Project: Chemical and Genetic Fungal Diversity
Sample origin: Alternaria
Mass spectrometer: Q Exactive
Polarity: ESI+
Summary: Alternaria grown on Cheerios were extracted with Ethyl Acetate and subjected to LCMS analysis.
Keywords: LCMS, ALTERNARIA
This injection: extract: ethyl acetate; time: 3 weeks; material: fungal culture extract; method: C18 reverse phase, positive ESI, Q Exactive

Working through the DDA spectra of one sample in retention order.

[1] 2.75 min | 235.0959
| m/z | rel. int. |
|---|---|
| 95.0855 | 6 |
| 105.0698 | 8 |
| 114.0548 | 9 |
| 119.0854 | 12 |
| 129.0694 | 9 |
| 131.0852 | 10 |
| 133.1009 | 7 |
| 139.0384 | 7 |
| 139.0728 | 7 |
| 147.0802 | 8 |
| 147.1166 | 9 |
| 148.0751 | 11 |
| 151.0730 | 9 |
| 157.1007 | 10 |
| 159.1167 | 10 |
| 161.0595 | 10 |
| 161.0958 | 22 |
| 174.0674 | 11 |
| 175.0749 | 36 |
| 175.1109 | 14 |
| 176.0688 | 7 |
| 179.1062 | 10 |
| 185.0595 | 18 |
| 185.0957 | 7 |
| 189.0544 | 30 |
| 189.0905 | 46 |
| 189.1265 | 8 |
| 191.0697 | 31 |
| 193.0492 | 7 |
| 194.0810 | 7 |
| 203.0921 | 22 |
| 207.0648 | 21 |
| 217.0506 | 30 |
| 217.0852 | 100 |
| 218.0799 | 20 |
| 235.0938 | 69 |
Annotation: No confident match or formula.

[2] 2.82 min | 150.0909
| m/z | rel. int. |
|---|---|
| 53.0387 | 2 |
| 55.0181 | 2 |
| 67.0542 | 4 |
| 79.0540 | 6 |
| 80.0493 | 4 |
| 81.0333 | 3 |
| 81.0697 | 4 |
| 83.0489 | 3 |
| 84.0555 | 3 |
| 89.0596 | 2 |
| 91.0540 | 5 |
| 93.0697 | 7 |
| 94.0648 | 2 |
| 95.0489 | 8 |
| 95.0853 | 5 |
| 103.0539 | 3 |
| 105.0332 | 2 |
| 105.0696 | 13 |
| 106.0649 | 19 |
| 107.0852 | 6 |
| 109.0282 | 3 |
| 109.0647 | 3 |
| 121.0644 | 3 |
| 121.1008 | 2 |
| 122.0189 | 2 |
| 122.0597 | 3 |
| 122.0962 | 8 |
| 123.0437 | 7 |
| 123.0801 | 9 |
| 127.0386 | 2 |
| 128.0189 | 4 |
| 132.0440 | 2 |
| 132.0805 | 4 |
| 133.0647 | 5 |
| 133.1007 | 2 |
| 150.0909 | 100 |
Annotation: Assigned ions: 123.0801 C8H11O+, 106.0649 C7H8N+, 105.0696 C8H9+. Ion formula C9H12NO+; adduct and structure open.

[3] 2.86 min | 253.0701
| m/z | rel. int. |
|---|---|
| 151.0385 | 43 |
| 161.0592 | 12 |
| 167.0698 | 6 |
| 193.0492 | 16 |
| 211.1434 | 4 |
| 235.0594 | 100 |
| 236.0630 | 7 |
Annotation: Peaks explained: 235.0594 C12H11O5+, 193.0492 C10H9O4+, 167.0698 C9H11O3+, 161.0592 C10H9O2+, 151.0385 C8H7O3+. C12H13O6+; most likely C12H12O6 as [M+H]+. No structure assigned.
Candidates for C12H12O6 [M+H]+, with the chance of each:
  0.10 Cc1cc(O)cc2c1C(=O)CC(O)(CC(=O)O)O2 (in silico)
  0.06 5-(2,4-dihydroxy-6-methylphenyl)-3,5-dioxopentanoic acid, Cc1cc(O)cc(O)c1C(=O)CC(=O)CC(=O)O
  0.06 CC1(O)CC(=O)c2c(CC(=O)O)cc(O)cc2O1 (in silico)
  0.78 something else

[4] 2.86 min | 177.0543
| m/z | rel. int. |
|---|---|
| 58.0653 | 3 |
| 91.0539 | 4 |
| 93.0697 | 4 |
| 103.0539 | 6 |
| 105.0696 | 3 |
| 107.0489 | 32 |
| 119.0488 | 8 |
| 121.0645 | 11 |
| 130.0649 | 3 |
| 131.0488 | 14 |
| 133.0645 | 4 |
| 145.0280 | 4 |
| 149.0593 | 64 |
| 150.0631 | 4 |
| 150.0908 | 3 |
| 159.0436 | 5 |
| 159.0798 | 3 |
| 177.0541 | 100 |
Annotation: Main product ions: 149.0593 C9H9O2+, 107.0489 C7H7O+. Ion formula C10H9O3+; adduct and structure open.

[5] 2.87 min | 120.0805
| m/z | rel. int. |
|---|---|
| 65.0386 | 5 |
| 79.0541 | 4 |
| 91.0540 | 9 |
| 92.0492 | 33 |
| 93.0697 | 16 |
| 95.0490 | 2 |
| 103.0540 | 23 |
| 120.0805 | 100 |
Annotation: Peaks explained: 103.0540 C8H7+, 93.0697 C7H9+, 92.0492 C6H6N+, 91.0540 C7H7+, 79.0541 C6H7+, 65.0386 C5H5+. Ion formula C8H10N+; adduct and structure open. May be an in-source fragment.

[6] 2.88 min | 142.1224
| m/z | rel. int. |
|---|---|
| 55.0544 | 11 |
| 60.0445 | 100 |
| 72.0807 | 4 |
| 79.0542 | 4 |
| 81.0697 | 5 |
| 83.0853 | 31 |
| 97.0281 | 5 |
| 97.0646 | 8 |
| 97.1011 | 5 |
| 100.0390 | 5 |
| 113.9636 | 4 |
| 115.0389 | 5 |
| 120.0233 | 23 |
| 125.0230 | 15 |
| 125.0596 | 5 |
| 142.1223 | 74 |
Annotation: Fragments: 83.0853 C6H11+, 60.0445 C2H6NO+. C8H16NO+; most likely C8H15NO as [M+H]+. No structure assigned.
Candidates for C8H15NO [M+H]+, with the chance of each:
  0.47 N-Cyclohexylacetamide, CC(=O)NC1CCCCC1
  0.53 something else

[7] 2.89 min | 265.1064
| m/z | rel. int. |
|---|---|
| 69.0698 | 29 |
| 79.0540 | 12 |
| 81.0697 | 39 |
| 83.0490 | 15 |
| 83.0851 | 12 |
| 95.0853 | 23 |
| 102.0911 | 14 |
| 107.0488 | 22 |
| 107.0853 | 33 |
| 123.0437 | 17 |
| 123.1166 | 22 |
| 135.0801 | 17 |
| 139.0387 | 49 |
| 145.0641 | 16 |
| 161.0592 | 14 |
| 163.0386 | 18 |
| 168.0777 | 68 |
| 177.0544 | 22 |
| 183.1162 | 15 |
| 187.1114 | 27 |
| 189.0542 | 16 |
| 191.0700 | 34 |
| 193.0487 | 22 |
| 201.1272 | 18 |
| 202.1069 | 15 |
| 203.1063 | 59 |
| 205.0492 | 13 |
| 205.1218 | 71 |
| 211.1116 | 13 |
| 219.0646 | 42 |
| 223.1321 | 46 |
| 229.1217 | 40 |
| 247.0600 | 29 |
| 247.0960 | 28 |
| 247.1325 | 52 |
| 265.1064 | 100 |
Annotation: Peaks explained: 219.0646 C12H11O4+, 203.1063 C13H15O2+, 139.0387 C7H7O3+, 81.0697 C6H9+. Ion formula C14H17O5+; adduct and structure open.

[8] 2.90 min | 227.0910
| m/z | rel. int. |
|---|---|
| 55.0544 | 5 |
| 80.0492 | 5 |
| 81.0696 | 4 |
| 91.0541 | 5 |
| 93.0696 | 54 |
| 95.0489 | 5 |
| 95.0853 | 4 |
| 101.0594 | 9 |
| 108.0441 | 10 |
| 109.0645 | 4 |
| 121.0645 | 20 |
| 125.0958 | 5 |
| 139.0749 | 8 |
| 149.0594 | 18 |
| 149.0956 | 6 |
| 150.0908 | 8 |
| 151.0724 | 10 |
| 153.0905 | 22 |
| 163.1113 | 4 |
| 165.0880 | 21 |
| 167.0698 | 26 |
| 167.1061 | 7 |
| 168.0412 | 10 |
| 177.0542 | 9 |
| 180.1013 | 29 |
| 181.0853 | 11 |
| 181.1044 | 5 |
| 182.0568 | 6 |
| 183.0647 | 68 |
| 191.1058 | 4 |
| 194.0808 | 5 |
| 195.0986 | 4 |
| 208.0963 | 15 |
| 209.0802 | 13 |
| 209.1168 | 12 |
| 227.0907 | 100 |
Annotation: Fragments: 183.0647 C9H11O4+, 167.0698 C9H11O3+, 153.0905 C9H13O2+, 93.0696 C7H9+. C11H15O5+; most likely C11H14O5 as [M+H]+. No structure assigned.
Candidates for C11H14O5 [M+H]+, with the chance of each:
  0.07 Isochlamydosporol, COc1cc(=O)oc2c1C(O)OC(C)C2C
  0.03 COC1=C(O)C(=O)C(C)=C(CC(C)O)C1=O (in silico)
  0.90 something else

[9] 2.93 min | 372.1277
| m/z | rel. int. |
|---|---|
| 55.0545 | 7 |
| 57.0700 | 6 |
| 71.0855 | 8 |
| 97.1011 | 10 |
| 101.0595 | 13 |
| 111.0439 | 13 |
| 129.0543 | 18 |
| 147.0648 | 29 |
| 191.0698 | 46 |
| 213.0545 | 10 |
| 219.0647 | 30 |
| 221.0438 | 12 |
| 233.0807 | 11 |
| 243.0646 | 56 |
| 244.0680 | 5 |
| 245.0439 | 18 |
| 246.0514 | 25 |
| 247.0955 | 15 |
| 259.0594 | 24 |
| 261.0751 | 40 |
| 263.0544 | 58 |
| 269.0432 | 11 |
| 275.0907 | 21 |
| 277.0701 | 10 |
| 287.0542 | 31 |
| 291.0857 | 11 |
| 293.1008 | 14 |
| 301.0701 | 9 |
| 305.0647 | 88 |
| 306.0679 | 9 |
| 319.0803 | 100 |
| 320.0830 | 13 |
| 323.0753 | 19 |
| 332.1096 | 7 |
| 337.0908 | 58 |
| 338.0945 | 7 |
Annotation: Fragments: 319.0803 C16H15O7+, 305.0647 C15H13O7+, 263.0544 C13H11O6+. C16H22NO9+; most likely C16H18O9 as [M+NH4]+. No structure assigned.

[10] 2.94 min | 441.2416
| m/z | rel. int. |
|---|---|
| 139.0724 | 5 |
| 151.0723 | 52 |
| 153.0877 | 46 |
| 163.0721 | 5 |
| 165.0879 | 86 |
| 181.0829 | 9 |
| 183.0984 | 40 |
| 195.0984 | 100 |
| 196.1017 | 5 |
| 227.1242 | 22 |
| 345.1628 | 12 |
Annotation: No confident match or formula.

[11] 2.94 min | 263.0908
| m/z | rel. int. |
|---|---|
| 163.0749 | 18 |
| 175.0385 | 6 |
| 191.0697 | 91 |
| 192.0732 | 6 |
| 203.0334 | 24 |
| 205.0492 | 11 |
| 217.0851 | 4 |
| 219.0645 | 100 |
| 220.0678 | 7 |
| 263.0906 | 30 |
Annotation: Fragments: 219.0645 C12H11O4+, 203.0334 C11H7O4+, 191.0697 C11H11O3+, 163.0749 C10H11O2+. Ion formula C14H15O5+; adduct and structure open.

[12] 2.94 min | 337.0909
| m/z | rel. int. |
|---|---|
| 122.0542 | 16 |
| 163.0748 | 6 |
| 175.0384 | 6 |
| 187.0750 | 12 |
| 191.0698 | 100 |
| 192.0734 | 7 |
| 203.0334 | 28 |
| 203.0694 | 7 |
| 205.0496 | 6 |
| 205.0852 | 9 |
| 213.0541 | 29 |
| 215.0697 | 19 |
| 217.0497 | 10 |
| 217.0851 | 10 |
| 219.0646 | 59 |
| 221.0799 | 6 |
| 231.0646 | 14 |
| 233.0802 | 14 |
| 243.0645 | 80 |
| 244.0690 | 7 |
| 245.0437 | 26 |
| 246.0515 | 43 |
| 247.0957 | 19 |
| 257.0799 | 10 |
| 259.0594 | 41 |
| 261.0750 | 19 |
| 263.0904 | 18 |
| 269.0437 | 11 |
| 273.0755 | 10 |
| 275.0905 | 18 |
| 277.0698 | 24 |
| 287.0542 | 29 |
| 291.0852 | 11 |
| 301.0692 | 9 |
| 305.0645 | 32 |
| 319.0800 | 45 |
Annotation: Fragment formulas: 243.0645 C14H11O4+, 219.0646 C12H11O4+, 191.0698 C11H11O3+. Ion formula C16H17O8+; adduct and structure open.

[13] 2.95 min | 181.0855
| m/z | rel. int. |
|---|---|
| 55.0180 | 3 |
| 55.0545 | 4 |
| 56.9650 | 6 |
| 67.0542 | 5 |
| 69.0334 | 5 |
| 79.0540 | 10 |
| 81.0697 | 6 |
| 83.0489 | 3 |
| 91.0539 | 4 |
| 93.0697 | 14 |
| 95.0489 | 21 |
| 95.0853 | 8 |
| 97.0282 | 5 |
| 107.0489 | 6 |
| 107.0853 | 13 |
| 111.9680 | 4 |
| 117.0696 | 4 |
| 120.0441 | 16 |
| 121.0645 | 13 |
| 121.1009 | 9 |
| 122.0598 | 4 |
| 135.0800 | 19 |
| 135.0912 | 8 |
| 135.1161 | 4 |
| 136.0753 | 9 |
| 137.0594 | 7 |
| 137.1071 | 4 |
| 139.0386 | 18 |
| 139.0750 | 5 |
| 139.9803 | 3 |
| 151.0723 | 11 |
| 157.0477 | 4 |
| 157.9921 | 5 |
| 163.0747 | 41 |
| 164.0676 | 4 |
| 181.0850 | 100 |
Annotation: Peaks explained: 163.0747 C10H11O2+, 95.0489 C6H7O+. Ion formula C10H13O3+; adduct and structure open.

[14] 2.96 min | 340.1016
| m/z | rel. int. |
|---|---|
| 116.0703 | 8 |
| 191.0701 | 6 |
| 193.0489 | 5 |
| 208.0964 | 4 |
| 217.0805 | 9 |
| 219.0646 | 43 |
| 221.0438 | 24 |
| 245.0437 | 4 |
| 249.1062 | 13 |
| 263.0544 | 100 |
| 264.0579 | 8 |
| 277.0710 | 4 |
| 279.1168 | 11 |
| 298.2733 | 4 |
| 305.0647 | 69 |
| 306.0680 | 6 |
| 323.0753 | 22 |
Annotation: Assigned ions: 305.0647 C15H13O7+, 263.0544 C13H11O6+, 221.0438 C11H9O5+, 219.0646 C12H11O4+. C15H18NO8+; most likely C15H14O8 as [M+NH4]+. No structure assigned.

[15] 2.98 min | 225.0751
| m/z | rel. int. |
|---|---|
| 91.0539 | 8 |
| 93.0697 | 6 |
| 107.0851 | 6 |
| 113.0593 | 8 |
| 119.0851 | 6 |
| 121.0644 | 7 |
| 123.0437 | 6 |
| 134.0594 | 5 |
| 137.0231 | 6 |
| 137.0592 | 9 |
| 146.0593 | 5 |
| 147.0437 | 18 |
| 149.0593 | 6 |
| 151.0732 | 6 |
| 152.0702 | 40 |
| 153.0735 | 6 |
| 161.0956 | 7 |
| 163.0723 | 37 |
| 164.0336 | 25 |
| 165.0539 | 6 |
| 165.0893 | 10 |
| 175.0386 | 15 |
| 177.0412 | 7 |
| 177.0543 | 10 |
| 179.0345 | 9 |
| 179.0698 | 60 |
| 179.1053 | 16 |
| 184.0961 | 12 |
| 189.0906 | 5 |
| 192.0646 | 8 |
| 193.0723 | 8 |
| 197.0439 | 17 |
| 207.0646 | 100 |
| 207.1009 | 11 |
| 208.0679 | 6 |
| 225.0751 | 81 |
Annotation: Ion formula C11H13O5+; adduct and structure open.

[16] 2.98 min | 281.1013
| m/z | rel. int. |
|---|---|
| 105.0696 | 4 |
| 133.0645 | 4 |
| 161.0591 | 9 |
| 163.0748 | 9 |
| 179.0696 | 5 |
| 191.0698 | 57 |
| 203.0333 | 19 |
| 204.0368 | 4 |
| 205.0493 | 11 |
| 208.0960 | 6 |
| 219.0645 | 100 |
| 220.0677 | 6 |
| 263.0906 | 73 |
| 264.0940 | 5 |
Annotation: Fragment formulas: 263.0906 C14H15O5+, 219.0645 C12H11O4+, 191.0698 C11H11O3+. C14H17O6+; most likely C14H16O6 as [M+H]+. No structure assigned.

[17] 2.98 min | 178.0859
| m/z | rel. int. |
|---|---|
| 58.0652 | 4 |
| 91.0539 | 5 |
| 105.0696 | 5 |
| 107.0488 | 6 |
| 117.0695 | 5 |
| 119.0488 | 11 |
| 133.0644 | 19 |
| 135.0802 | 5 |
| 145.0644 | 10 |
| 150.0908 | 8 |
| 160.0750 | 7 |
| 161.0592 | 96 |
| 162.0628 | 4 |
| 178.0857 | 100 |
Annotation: Fragment formulas: 161.0592 C10H9O2+, 133.0644 C9H9O+, 119.0488 C8H7O+. Ion formula C10H12NO2+; adduct and structure open.

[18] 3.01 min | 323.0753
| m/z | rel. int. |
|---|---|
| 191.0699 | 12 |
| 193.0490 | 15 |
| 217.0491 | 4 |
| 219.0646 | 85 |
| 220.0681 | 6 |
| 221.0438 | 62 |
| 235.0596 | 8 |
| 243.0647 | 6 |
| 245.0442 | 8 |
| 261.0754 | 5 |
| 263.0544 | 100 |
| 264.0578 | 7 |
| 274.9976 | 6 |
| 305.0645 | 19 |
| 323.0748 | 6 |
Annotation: Fragment formulas: 263.0544 C13H11O6+, 219.0646 C12H11O4+. Ion formula C15H15O8+; adduct and structure open.
